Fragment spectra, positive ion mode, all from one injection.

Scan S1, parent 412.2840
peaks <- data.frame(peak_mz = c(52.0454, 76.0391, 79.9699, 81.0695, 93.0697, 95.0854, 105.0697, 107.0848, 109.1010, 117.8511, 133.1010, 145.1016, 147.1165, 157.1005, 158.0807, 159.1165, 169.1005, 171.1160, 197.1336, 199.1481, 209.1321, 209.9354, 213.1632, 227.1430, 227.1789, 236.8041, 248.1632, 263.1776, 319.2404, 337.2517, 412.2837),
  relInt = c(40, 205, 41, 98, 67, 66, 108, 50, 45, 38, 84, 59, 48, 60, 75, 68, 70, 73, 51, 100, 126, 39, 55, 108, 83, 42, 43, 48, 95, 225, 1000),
  label = c(NA, "C2H6NO2+", NA, "C6H9+", "C7H9+", "C7H11+", "C8H9+", "C8H11+", "C8H13+", NA, "C10H13+", "C11H13+", "C11H15+", "C12H13+", "C7H12NO3+", "C12H15+", "C13H13+", "C13H15+", NA, "C15H19+", "C16H17+", NA, "C16H21+", "C16H19O+", "C17H23+", NA, "C15H22NO2+", NA, "C24H31+ loss of C2H7NO3", "C24H33O+ loss of C2H5NO2", "precursor"))
-> The ion is C26H38NO3+. Class: Steroids and steroid derivatives. Possibly formed in the source. Confidence 0.99. RT 5.7 min.

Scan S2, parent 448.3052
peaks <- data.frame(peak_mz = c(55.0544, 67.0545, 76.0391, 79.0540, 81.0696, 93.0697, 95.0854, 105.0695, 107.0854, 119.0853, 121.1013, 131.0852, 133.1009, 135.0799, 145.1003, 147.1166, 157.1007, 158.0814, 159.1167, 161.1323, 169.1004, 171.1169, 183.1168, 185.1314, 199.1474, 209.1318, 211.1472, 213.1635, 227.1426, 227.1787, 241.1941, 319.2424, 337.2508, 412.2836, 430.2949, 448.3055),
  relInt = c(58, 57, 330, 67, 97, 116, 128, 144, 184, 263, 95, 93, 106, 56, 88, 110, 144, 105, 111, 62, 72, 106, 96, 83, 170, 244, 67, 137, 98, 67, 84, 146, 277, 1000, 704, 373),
  label = c("C4H7+", "C5H7+", "C2H6NO2+", "C6H7+", "C6H9+", "C7H9+", "C7H11+", "C8H9+", "C8H11+", "C9H11+", "C9H13+", "C10H11+", "C10H13+", "C9H11O+", "C11H13+", "C11H15+", "C12H13+", "C7H12NO3+", "C12H15+", "C12H17+", "C13H13+", "C13H15+", "C14H15+", "C14H17+", "C15H19+", "C16H17+", "C16H19+", "C16H21+", "C16H19O+", "C17H23+", "C18H25+", NA, "C24H33O+", "C26H38NO3+ loss of 2 H2O", "C26H40NO4+ loss of H2O", "precursor"))
-> The ion is C26H42NO5+. Class: Steroids and steroid derivatives. Confidence 1.00. RT 5.7 min.

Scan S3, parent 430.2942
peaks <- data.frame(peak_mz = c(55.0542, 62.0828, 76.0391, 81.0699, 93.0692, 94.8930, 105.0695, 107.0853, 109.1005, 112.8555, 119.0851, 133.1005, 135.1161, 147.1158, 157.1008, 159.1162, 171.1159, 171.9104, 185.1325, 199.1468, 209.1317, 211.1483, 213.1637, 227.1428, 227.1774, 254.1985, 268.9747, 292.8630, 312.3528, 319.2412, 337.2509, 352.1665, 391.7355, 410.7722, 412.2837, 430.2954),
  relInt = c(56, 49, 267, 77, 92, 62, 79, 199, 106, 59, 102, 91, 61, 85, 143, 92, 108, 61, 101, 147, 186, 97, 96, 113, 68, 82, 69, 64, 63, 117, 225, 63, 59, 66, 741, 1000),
  label = c("C4H7+", NA, "C2H6NO2+", "C6H9+", "C7H9+", NA, "C8H9+", "C8H11+", "C8H13+", NA, "C9H11+", "C10H13+", "C10H15+", "C11H15+", "C12H13+", "C12H15+", "C13H15+", NA, "C14H17+", "C15H19+", "C16H17+", "C16H19+", "C16H21+", "C16H19O+", NA, NA, NA, NA, NA, "C24H31+", "C24H33O+ loss of C2H7NO3", NA, NA, NA, "C26H38NO3+ loss of H2O", "precursor"))
-> The ion is C26H40NO4+. Confidence 1.00. Possibly an in-source product of S2. RT 5.7 min.

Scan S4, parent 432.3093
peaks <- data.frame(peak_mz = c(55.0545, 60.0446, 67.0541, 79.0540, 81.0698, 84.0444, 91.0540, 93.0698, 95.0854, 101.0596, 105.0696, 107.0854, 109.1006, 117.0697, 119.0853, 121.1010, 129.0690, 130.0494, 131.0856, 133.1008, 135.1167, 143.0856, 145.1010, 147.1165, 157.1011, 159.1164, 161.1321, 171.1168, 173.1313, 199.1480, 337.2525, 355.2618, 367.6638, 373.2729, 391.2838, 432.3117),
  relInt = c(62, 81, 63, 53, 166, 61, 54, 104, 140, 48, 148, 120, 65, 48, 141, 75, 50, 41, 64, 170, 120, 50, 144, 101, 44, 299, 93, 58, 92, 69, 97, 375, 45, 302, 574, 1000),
  label = c("C4H7+", "C2H6NO+", "C5H7+", "C6H7+", "C6H9+", "C4H6NO+", "C7H7+", "C7H9+", "C7H11+", "C5H9O2+", "C8H9+", "C8H11+", "C8H13+", "C9H9+", "C9H11+", "C9H13+", "C10H9+", "C5H8NO3+", "C10H11+", "C10H13+", "C10H15+", "C11H11+", "C11H13+", "C11H15+", "C12H13+", "C12H15+", "C12H17+", "C13H15+", "C13H17+", "C15H19+", "C24H33O+ loss of C2H9NO3", "C24H35O2+ loss of C2H7NO2", NA, "C24H37O3+ loss of C2H5NO", "C24H39O4+ loss of C2H3N", "precursor"))
-> The ion is C26H42NO4+. Class: Steroids and steroid derivatives. Confidence 0.96. RT 5.8 min.

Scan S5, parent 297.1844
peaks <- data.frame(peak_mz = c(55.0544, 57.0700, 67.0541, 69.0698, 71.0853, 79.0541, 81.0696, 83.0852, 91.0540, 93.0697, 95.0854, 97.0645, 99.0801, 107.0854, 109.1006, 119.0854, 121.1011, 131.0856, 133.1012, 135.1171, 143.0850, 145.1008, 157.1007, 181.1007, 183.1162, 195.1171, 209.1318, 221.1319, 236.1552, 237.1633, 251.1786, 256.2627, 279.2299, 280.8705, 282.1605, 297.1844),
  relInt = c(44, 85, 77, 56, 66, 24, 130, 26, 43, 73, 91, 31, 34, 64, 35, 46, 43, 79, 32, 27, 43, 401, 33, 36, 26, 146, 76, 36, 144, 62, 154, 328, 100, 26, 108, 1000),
  label = c("C4H7+", "C4H9+", "C5H7+", "C5H9+", "C5H11+", "C6H7+", "C6H9+", "C6H11+", "C7H7+", "C7H9+", "C7H11+", "C6H9O+", "C6H11O+", "C8H11+", "C8H13+", "C9H11+", "C9H13+", "C10H11+", "C10H13+", "C10H15+", "C11H11+", "C11H13+", "C12H13+", "C14H13+", "C14H15+", "C15H15+", "C16H17+ loss of C4H8O2", "C17H17+ loss of C3H8O2", "C18H20+•", "C18H21+ loss of C2H4O2", "C19H23+ loss of CH2O2", NA, NA, NA, "C19H22O2+•", "precursor"))
-> The ion is C20H25O2+. Confidence 0.97. RT 5.8 min.
Structure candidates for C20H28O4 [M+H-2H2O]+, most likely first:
  CC(C)(O)c1ccc2c(c1)C(O)CC1C(C)(C(=O)O)CCCC21C, p=16%
  not listed, p=84%

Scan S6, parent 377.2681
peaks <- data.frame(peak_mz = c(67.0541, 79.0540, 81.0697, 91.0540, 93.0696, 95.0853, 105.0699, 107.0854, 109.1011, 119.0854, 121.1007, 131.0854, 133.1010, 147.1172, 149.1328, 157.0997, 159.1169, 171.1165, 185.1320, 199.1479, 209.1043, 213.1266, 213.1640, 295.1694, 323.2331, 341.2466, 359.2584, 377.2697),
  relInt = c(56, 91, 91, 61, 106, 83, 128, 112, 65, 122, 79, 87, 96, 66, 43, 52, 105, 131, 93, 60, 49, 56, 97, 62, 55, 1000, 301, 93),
  label = c("C5H7+", "C6H7+", "C6H9+", "C7H7+", "C7H9+", "C7H11+", "C8H9+", "C8H11+", "C8H13+", "C9H11+", "C9H13+", "C10H11+", "C10H13+", "C11H15+", "C11H17+", NA, "C12H15+", "C13H15+", "C14H17+", "C15H19+", NA, NA, "C16H21+", NA, NA, "C23H33O2+ loss of 2 H2O", "C23H35O3+ loss of H2O", "precursor"))
-> Level 3: related to the [M+H-H2O]+ ion of cholic acid, CC(CCC(=O)O)C1CCC2C3C(O)CC4CC(O)CCC4(C)C3CC(O)C12C, with -CH2 (-14.0157 Da). 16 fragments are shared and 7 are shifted. Ion formula C23H37O4+. The link is tentative. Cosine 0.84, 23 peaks. RT 5.8 min.

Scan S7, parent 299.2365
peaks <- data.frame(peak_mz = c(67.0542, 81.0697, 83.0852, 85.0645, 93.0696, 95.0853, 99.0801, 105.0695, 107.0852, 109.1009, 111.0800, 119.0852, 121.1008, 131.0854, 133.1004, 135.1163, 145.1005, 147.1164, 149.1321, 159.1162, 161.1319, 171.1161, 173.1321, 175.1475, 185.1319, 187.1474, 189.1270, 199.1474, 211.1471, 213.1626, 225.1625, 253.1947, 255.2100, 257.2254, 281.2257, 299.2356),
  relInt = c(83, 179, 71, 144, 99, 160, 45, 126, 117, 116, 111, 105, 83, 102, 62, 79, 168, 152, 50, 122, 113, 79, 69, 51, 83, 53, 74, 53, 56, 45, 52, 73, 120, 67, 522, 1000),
  label = c("C5H7+", "C6H9+", "C6H11+", "C5H9O+", "C7H9+", "C7H11+", "C6H11O+", "C8H9+", "C8H11+", "C8H13+", "C7H11O+", "C9H11+", "C9H13+", "C10H11+", "C10H13+", "C10H15+", "C11H13+", "C11H15+", "C11H17+", "C12H15+", "C12H17+", "C13H15+", "C13H17+", "C13H19+", "C14H17+", "C14H19+", "C13H17O+", "C15H19+", "C16H19+ loss of C5H12O", "C16H21+ loss of C5H10O", "C17H21+ loss of C4H10O", "C19H25+ loss of C2H6O", "C19H27+ loss of C2H4O", "C19H29+ loss of C2H2O", "C21H29+ loss of H2O", "precursor"))
-> The ion is C21H31O+. Class: Steroids and steroid derivatives. Confidence 1.00. RT 5.5 min.

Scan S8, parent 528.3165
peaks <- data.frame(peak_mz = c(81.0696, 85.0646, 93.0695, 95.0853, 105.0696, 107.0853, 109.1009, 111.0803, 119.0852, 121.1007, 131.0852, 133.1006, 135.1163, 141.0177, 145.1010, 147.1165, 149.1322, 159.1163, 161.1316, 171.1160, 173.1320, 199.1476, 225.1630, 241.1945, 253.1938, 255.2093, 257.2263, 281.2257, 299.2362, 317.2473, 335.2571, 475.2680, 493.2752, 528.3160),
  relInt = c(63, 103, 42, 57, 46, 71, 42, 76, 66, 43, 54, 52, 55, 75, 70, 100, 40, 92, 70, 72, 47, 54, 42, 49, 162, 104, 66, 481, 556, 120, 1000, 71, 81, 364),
  label = c("C6H9+", "C5H9O+", "C7H9+", "C7H11+", "C8H9+", "C8H11+", "C8H13+", "C7H11O+", "C9H11+", "C9H13+", "C10H11+", "C10H13+", "C10H15+", "C6H5O4+", "C11H13+", "C11H15+", "C11H17+", "C12H15+", "C12H17+", "C13H15+", "C13H17+", "C15H19+", "C17H21+", "C18H25+", "C19H25+", "C19H27+", "C19H29+", "C21H29+", "C21H31O+", "C21H33O2+", "C21H35O3+", "C27H39O7+ loss of 2 H2O + NH3", NA, "precursor"))
-> C27H46NO9+; most likely C27H42O9 as [M+NH4]+. No structure assigned. Class: Steroids and steroid derivatives. Confidence 0.91. RT 5.6 min.

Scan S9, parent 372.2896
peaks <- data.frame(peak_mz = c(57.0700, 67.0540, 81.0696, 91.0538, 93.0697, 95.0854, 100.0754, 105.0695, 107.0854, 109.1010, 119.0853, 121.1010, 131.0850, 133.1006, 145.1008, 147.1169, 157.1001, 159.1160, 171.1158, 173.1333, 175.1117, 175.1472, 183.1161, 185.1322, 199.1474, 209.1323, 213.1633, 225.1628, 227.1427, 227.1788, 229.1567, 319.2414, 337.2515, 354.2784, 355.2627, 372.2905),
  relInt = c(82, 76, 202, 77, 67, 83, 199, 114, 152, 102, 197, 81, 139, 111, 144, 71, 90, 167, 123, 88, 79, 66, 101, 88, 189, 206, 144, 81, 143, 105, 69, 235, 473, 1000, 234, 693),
  label = c("C4H9+", "C5H7+", "C6H9+", "C7H7+", "C7H9+", "C7H11+", "C5H10NO+", "C8H9+", "C8H11+", "C8H13+", "C9H11+", "C9H13+", "C10H11+", "C10H13+", "C11H13+", "C11H15+", "C12H13+", "C12H15+", "C13H15+", NA, "C12H15O+", "C13H19+", "C14H15+", "C14H17+", "C15H19+", NA, "C16H21+", "C17H21+", "C16H19O+", "C17H23+", NA, "C24H31+ loss of 2 H2O + NH3", "C24H33O+ loss of H2O + NH3", "C24H36NO+ loss of H2O", "C24H35O2+ loss of NH3", "precursor"))
-> The ion is C24H38NO2+. Class: Steroids and steroid derivatives. Confidence 1.00. RT 5.7 min.

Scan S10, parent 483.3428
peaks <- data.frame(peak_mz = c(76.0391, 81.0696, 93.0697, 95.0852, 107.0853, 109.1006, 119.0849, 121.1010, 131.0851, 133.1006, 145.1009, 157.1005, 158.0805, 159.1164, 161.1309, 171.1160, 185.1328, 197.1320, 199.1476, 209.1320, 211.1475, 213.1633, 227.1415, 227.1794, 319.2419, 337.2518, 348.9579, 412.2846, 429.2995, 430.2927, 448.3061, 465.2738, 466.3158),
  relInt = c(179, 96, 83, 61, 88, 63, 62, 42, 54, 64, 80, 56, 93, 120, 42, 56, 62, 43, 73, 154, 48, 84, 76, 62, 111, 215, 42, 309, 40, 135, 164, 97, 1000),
  label = c("C2H6NO2+", "C6H9+", "C7H9+", "C7H11+", "C8H11+", "C8H13+", "C9H11+", "C9H13+", "C10H11+", "C10H13+", "C11H13+", "C12H13+", "C7H12NO3+", "C12H15+", NA, "C13H15+", "C14H17+", "C15H17+", "C15H19+", "C16H17+", "C16H19+", "C16H21+", NA, "C17H23+", "C24H31+", "C24H33O+", NA, "C26H38NO3+ loss of H9NO3", NA, "C26H40NO4+ loss of 2 H2O + NH3", "C26H42NO5+ loss of H2O + NH3", NA, "C26H44NO6+ loss of NH3"))
-> [M+NH4]+ of C26H43NO6: glycocholic acid, CC(CCC(=O)NCC(=O)O)C1CCC2C3C(O)CC4CC(O)CCC4(C)C3CC(O)C12C, or an isomer much like it. Class: Steroids and steroid derivatives. Confidence 0.91. RT 5.7 min.
Structure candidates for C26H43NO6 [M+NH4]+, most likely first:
  CC(CCC(=O)O)C1CCC2C3C(O)CC4CC(NCC(=O)O)CCC4(C)C3CC(O)C12C, p=8%
  glycocholic acid, CC(CCC(=O)NCC(=O)O)C1CCC2C3C(O)CC4CC(O)CCC4(C)C3CC(O)C12C, p=7%
  not listed, p=85%

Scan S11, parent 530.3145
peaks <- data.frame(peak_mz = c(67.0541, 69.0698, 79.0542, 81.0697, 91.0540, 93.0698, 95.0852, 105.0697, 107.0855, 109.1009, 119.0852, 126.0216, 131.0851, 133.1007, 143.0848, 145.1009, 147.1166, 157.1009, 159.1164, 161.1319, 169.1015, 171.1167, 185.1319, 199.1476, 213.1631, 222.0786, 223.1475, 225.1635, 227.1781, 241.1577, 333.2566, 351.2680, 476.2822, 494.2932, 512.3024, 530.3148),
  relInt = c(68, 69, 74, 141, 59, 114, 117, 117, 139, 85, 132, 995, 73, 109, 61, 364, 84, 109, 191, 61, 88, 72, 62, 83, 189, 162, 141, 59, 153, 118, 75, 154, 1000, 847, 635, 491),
  label = c("C5H7+", "C5H9+", "C6H7+", "C6H9+", "C7H7+", "C7H9+", "C7H11+", "C8H9+", "C8H11+", "C8H13+", "C9H11+", "C2H8NO3S+", "C10H11+", "C10H13+", "C11H11+", "C11H13+", "C11H15+", "C12H13+", "C12H15+", "C12H17+", NA, "C13H15+", "C14H17+", "C15H19+", "C16H21+", NA, NA, NA, NA, "C17H21O+", NA, "C25H35O+", NA, "C27H44NO5S+ loss of 2 H2O", "C27H46NO6S+ loss of H2O", "precursor"))
-> Level 3: related to the [M+H]+ ion of Taurodeoxycholic acid, CC(CCC(=O)NCCS(=O)(=O)O)C1CCC2C3CCC4CC(O)CCC4(C)C3CC(O)C12C, with +CH2O (+30.0106 Da). (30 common, 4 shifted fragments) Ion C27H48NO7S+, neutral C27H47NO7S. The scaffold is a hypothesis. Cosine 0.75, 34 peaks. RT 5.6 min.

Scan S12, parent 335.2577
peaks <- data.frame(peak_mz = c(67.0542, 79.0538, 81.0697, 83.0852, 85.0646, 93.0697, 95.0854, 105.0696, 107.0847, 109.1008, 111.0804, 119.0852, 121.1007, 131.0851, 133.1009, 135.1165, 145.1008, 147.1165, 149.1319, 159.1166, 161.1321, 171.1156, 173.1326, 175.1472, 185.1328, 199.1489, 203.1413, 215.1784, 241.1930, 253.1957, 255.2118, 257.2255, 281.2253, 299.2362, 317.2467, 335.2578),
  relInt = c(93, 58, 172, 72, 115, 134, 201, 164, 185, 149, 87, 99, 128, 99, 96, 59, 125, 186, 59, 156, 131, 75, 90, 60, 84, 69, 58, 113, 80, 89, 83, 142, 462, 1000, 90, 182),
  label = c("C5H7+", "C6H7+", "C6H9+", NA, NA, "C7H9+", "C7H11+", "C8H9+", "C8H11+", "C8H13+", NA, "C9H11+", "C9H13+", "C10H11+", "C10H13+", "C10H15+", "C11H13+", "C11H15+", "C11H17+", "C12H15+", "C12H17+", "C13H15+", "C13H17+", "C13H19+", NA, NA, NA, "C16H23+", NA, NA, NA, "C19H29+ loss of C2H6O3", "C21H29+ loss of 3 H2O", "C21H31O+ loss of 2 H2O", "C21H33O2+ loss of H2O", "precursor"))
-> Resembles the [M+H-H2O]+ spectrum of aphidicolin (CC1(CO)C(O)CCC2(C)C1CCC1CC3CC12CCC3(O)CO, m/z 321.2424); the precursor differs by +CH2. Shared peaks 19, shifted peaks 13. That gives C21H35O3+. Probably one more CH2 (methylated form or homolog); the site is not known. The scaffold is a hypothesis. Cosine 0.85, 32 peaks. Co-elutes with S8, which gives this ion as a fragment: possibly formed in the source. RT 5.6 min.

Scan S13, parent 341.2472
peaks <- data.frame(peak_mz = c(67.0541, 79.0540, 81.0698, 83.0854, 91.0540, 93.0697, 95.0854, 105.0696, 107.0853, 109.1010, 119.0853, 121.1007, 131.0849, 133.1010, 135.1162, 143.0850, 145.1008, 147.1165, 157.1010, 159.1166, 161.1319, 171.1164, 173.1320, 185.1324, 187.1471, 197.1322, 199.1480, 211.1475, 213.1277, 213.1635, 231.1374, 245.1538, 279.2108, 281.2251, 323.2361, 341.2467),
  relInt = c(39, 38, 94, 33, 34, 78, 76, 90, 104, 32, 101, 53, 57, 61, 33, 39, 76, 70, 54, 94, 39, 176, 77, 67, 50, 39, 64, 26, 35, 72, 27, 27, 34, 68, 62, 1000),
  label = c("C5H7+", "C6H7+", "C6H9+", "C6H11+", "C7H7+", "C7H9+", "C7H11+", "C8H9+", "C8H11+", "C8H13+", "C9H11+", "C9H13+", "C10H11+", "C10H13+", "C10H15+", "C11H11+", "C11H13+", "C11H15+", "C12H13+", "C12H15+", "C12H17+", "C13H15+", "C13H17+", "C14H17+", "C14H19+", "C15H17+", "C15H19+", "C16H19+", "C15H17O+", "C16H21+", "C15H19O2+", "C16H21O2+ loss of C7H12", "C21H27+ loss of C2H6O2", "C21H29+ loss of C2H4O2", "C23H31O+ loss of H2O", "precursor"))
-> The ion is C23H33O2+. Confidence 1.00. RT 5.7 min.

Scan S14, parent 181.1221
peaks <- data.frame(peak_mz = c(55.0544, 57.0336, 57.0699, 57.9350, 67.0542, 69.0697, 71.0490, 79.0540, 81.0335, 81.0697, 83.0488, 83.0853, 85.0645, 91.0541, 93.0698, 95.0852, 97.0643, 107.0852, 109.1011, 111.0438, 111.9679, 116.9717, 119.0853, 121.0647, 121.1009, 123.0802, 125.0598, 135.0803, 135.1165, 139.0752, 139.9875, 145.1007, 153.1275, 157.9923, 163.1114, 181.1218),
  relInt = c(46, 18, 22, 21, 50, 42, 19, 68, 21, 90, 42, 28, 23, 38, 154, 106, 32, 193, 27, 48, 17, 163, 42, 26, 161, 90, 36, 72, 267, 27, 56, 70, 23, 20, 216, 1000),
  label = c("C4H7+", NA, "C4H9+", NA, "C5H7+", "C5H9+", NA, "C6H7+", NA, "C6H9+", NA, "C6H11+ loss of C5H6O2", NA, "C7H7+ loss of C4H10O2", "C7H9+ loss of C4H8O2", "C7H11+ loss of C4H6O2", "C6H9O+ loss of C5H8O", "C8H11+ loss of C3H6O2", "C8H13+ loss of C3H4O2", "C6H7O2+ loss of C5H10", NA, NA, "C9H11+ loss of C2H6O2", "C8H9O+ loss of C3H8O", "C9H13+ loss of C2H4O2", "C8H11O+ loss of C3H6O", "C7H9O2+ loss of C4H8", NA, "C10H15+ loss of CH2O2", "C8H11O2+ loss of C3H6", NA, "C11H13+ loss of 2 H2O", "C10H17O+ loss of CO", NA, "C11H15O+ loss of H2O", "precursor"))
-> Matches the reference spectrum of Dihydroactinidiolide. Formula C11H16O2, ion [M+H]+, structure CC1(C)CCCC2(C)OC(=O)C=C12. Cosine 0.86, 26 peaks. RT 5.9 min.

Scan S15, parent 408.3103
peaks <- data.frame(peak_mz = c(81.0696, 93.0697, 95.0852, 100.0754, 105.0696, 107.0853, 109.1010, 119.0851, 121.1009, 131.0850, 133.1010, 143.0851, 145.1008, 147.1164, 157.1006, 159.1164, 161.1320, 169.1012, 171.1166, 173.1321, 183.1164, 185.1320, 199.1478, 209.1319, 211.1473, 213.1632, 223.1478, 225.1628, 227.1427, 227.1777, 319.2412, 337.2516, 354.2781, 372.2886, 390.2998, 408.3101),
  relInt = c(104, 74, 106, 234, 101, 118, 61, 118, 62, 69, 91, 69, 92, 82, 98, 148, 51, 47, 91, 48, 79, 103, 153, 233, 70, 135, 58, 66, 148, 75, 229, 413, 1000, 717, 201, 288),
  label = c("C6H9+", "C7H9+", "C7H11+", "C5H10NO+", "C8H9+", "C8H11+", "C8H13+", "C9H11+", "C9H13+", "C10H11+", "C10H13+", "C11H11+", "C11H13+", "C11H15+", "C12H13+", "C12H15+", "C12H17+", "C13H13+", "C13H15+", "C13H17+", "C14H15+", "C14H17+", "C15H19+", "C16H17+", "C16H19+", "C16H21+", "C17H19+", NA, NA, NA, "C24H31+ loss of H11NO4", "C24H33O+ loss of H9NO3", "C24H36NO+ loss of 3 H2O", "C24H38NO2+ loss of 2 H2O", "C24H40NO3+ loss of H2O", "precursor"))
-> Level 3: related to the [M+H]+ ion of glycocholic acid, CC(CCC(O)=NCC(=O)O)C1CCC2C3C(O)CC4CC(O)CCC4(C)C3CC(O)C12C, with -C2H2O2 (-58.0055 Da). (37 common, 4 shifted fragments) Formula C24H41NO4, [M+H]+. The formula is firmer than the structure. RT 5.7 min.

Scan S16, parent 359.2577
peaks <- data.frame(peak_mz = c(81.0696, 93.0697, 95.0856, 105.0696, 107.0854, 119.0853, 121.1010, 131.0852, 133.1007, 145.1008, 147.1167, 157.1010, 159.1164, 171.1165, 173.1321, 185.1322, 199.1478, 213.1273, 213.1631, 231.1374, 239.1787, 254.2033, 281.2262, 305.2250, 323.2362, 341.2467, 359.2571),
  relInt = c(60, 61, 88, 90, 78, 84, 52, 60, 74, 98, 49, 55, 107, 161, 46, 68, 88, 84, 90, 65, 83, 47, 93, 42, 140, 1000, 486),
  label = c("C6H9+", "C7H9+", "C7H11+", "C8H9+", "C8H11+", "C9H11+", "C9H13+", "C10H11+", "C10H13+", "C11H13+", "C11H15+", "C12H13+", "C12H15+", "C13H15+", "C13H17+", "C14H17+", "C15H19+", "C15H17O+", "C16H21+", "C15H19O2+", "C18H23+", NA, "C21H29+ loss of C2H6O3", "C23H29+ loss of 3 H2O", "C23H31O+ loss of 2 H2O", "C23H33O2+ loss of H2O", "precursor"))
-> The ion is C23H35O3+. Confidence 1.00. RT 5.7 min.

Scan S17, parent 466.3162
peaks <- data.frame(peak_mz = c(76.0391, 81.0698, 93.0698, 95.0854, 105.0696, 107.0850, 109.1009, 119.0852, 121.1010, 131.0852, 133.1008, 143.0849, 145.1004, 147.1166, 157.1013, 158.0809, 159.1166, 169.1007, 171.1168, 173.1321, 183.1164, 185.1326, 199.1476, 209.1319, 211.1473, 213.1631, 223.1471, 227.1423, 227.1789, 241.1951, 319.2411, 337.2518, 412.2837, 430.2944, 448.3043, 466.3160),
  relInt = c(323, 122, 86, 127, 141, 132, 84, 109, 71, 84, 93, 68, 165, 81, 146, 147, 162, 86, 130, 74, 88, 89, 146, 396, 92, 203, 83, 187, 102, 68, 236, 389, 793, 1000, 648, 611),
  label = c("C2H6NO2+", "C6H9+", "C7H9+", "C7H11+", "C8H9+", "C8H11+", "C8H13+", "C9H11+", "C9H13+", "C10H11+", "C10H13+", "C11H11+", "C11H13+", "C11H15+", "C12H13+", "C7H12NO3+ (*C(C)CCC(O)=NCC(=O)O)", "C12H15+", "C13H13+", "C13H15+", "C13H17+", "C14H15+", "C14H17+", "C15H19+", "C16H17+", "C16H19+", "C16H21+", "C17H19+", "C16H19O+", "C17H23+", "C18H25+", "C24H31+", "C24H33O+", "C26H38NO3+ loss of 3 H2O", "C26H40NO4+ loss of 2 H2O", "C26H42NO5+ loss of H2O", "precursor"))
-> Level 2: glycocholic acid | C26H43NO6 | [M+H]+ | C1(O)CC2C(C(O)CC3CC(O)CCC32C)C2CCC(C(C)CCC(O)=NCC(=O)O)C12C. RT 5.7 min.

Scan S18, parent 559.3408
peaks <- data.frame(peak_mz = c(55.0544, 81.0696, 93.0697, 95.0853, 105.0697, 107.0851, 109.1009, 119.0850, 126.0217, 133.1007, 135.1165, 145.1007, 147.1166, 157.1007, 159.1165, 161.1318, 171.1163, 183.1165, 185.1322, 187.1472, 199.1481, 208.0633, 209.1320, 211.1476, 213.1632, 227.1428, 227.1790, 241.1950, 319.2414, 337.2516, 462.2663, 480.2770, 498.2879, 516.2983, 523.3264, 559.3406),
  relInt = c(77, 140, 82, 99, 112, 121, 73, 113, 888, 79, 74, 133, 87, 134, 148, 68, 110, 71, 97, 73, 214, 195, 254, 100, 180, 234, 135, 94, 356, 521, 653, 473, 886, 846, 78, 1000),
  label = c(NA, "C6H9+", "C7H9+", "C7H11+", "C8H9+", "C8H11+", "C8H13+", "C9H11+", "C2H8NO3S+", "C10H13+", "C10H15+", "C11H13+", "C11H15+", "C12H13+", "C12H15+", "C12H17+", "C13H15+", "C14H15+", "C14H17+", "C14H19+", "C15H19+", NA, NA, "C16H19+", "C16H21+", "C16H19O+", "C17H23+", NA, "C16H35N2O2S+", "C16H37N2O3S+", "C26H40NO4S+ loss of C2H11NO3", "C26H42NO5S+ loss of C2H9NO2", "C26H44NO6S+ loss of C2H7NO", "C26H46NO7S+ loss of C2H5N", NA, "precursor"))
-> Level 3: related to the [M+NH4]+ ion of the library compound, CC(CCC(=O)O)C1CCC2C3C(O)CC4CC(NCCS(=O)(=O)O)CCC4(C)C3CC(O)C12C, with +C2H2 (+26.0157 Da). (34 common, 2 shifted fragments) That gives C28H47NO7S ([M+NH4]+). Probably C2H2 more (two carbons and a double bond); the site is not known. Treat the relationship as a lead only. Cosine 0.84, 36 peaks. RT 5.5 min.

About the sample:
Organism: Mus musculus
Instrument: Q Exactive
Dataset: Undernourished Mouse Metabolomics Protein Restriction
